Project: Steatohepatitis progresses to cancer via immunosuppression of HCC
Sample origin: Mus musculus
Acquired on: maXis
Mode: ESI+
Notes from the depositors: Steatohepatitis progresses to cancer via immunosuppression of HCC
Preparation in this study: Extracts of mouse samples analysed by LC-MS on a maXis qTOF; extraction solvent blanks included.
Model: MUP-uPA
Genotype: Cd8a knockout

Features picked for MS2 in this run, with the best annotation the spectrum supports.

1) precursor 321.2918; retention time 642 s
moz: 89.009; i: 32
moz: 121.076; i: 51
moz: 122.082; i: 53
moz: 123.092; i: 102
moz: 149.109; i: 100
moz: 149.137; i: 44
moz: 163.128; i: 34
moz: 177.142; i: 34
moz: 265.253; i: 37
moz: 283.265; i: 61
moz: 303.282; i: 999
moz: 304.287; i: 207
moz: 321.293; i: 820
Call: Ion formula probably C20H37N2O+.
Peak formulas, by exact mass: 121.076 C7H9N2+; 123.092 C7H11N2+; 149.109 C9H13N2+; 303.282 C20H35N2+ (H2O lost); 321.293 C20H37N2O+ precursor
Chance of each structure for C20H36N2O [M+H]+: 17-(1H-imidazol-2-yl)heptadec-9-en-7-ol, CCCCCCC(O)CC=CCCCCCCCc1ncc[nH]1, p=18%; other, p=82%

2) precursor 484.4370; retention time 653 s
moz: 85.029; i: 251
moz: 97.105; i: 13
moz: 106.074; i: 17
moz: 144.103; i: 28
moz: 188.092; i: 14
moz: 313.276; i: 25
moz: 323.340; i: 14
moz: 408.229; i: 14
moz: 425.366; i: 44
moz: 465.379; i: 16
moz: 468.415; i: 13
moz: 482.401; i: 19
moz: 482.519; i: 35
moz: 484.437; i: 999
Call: [M+H]+ of CAR 22:0, C29H57NO4 (rule-based lipid annotation).
Peak formulas, by exact mass: 85.029 C4H5O2+; 144.103 C7H14NO2+; 188.092 C8H14NO4+; 313.276 C19H37O3+; 425.366 C26H49O4+ (C3H9N lost); 484.437 C29H58NO4+ precursor

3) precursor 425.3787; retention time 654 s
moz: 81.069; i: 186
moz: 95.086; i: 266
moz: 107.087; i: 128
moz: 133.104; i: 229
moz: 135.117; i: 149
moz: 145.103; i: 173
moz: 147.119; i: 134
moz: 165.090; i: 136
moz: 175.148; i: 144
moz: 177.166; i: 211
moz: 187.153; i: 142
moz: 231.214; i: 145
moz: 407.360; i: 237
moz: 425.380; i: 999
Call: Ion formula C30H49O+; adduct and structure open.
Peak formulas, by exact mass: 81.069 C6H9+; 95.086 C7H11+; 107.087 C8H11+; 133.104 C10H13+; 135.117 C10H15+; 145.103 C11H13+; 147.119 C11H15+; 175.148 C13H19+; 177.166 C13H21+; 231.214 C17H27+; 425.380 C30H49O+ precursor

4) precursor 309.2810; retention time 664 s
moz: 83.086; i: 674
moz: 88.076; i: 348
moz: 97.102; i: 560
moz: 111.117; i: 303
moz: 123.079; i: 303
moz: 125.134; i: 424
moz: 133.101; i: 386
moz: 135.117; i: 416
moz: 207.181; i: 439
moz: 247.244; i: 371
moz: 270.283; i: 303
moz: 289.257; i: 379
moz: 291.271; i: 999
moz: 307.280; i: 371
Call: Ion formula C20H37O2+; adduct and structure open.
Peak formulas, by exact mass: 83.086 C6H11+; 97.102 C7H13+; 111.117 C8H15+; 125.134 C9H17+; 133.101 C10H13+; 135.117 C10H15+; 247.244 C18H31+ (C2H6O2 lost); 291.271 C20H35O+ (H2O lost)

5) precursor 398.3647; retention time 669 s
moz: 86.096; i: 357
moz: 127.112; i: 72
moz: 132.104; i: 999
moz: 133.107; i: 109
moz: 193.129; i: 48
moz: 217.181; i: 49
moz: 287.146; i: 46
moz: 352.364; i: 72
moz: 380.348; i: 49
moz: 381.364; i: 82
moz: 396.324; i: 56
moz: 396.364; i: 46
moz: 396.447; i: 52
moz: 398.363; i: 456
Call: Likely formula C24H47NO3 ([M+H]+, ion C24H48NO3+). Likely class: Carboxylic acids and derivatives.
Peak formulas, by exact mass: 86.096 C5H12N+; 127.112 C8H15O+; 132.104 C6H14NO2+; 217.181 C12H25O3+; 352.364 C23H46NO+ (CH2O2 lost); 398.363 C24H48NO3+ precursor
Chance of each structure for C24H47NO3 [M+H]+: 4-methyl-2-(octadecanoylamino)pentanoic acid, CCCCCCCCCCCCCCCCCC(=O)NC(CC(C)C)C(=O)O, p=19%; 2-(octadecanoylamino)hexanoic acid, CCCCCCCCCCCCCCCCCC(=O)NC(CCCC)C(=O)O, p=7%; other, p=74%

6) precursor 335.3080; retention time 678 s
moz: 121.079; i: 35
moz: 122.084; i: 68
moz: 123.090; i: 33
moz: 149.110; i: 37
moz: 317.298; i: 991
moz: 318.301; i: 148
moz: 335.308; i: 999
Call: Likely formula C21H38N2O ([M+H]+, ion C21H39N2O+).
Peak formulas, by exact mass: 317.298 C21H37N2+ (H2O lost); 335.308 C21H39N2O+ precursor

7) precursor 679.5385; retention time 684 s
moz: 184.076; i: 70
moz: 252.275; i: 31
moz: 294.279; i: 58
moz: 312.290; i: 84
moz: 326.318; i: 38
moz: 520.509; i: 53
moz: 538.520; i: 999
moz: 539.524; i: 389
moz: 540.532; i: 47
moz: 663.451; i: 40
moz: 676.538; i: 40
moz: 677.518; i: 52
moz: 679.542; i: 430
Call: Ion formula C36H76N2O7P+; adduct and structure open. Likely class: Organic phosphoric acids and derivatives.
Peak formulas, by exact mass: 294.279 C19H36NO+; 312.290 C19H38NO2+; 538.520 C34H68NO3+; 679.542 C36H76N2O7P+ precursor

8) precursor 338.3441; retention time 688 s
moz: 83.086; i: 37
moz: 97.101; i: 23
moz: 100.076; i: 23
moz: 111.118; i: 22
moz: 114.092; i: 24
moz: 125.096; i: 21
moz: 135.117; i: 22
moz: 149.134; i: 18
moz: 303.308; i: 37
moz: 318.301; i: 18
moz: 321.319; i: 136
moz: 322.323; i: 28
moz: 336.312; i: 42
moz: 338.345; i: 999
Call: Ion formula C22H44NO+; adduct and structure open. Likely class: Fatty Acyls.
Peak formulas, by exact mass: 83.086 C6H11+; 97.101 C7H13+; 100.076 C5H10NO+; 111.118 C8H15+; 114.092 C6H12NO+; 125.096 C8H13O+; 135.117 C10H15+; 149.134 C11H17+; 303.308 C22H39+ (H2O + NH3 lost); 321.319 C22H41O+ (NH3 lost); 338.345 C22H44NO+ precursor
